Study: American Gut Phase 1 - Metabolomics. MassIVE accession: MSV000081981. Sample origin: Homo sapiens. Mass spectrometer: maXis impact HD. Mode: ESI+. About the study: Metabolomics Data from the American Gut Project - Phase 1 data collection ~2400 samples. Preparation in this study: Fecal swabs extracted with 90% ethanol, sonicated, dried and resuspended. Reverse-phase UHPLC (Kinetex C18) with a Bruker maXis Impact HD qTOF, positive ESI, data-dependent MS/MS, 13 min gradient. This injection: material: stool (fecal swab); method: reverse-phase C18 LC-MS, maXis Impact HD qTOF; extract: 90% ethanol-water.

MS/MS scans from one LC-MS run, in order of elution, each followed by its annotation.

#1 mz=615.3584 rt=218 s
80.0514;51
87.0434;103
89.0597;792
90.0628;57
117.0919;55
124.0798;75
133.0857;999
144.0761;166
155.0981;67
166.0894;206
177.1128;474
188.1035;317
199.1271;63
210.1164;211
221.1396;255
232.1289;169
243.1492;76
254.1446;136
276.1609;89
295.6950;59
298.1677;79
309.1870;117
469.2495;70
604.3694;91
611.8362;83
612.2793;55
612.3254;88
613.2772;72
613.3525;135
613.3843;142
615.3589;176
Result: Composition C28H55O14+; not identified further. Another ion of the same compound would help confirm this. Confidence 0.91.

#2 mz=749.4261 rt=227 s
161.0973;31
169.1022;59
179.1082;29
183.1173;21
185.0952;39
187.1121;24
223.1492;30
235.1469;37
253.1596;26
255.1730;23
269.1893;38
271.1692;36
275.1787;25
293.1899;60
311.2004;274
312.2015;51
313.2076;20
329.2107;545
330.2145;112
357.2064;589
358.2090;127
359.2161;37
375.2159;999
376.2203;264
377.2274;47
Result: Composition C44H61O10+; not identified further. Class: Steroids and steroid derivatives. Confidence 0.97.

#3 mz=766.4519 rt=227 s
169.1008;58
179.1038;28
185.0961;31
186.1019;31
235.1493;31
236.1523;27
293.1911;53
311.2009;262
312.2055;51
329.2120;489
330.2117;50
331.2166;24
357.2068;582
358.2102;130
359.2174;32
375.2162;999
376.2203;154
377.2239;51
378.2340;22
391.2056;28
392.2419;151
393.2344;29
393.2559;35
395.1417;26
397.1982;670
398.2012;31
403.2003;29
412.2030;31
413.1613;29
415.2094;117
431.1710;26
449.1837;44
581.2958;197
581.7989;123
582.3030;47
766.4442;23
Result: Composition C44H64NO10+; not identified further. Another ion of the same compound would help confirm this. Confidence 0.92.

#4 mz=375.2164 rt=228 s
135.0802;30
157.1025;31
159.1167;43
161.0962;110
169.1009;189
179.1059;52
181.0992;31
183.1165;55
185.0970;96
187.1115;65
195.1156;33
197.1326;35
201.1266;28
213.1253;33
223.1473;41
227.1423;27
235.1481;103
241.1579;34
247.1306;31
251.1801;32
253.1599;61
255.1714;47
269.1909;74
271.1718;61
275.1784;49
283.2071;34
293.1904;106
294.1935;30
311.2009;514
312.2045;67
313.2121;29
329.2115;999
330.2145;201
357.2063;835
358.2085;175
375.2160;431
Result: Likely formula C22H30O5 ([M+H]+, ion C22H31O5+). Confidence 0.91.

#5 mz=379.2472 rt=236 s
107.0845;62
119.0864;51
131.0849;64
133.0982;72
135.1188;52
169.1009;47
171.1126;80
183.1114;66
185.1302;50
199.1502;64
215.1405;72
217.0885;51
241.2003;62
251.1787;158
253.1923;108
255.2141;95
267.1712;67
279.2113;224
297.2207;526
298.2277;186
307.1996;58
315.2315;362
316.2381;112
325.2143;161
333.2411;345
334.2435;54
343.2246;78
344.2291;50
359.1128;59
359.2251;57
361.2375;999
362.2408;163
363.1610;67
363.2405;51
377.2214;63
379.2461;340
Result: Likely formula C22H34O5 ([M+H]+, ion C22H35O5+). Confidence 0.90.
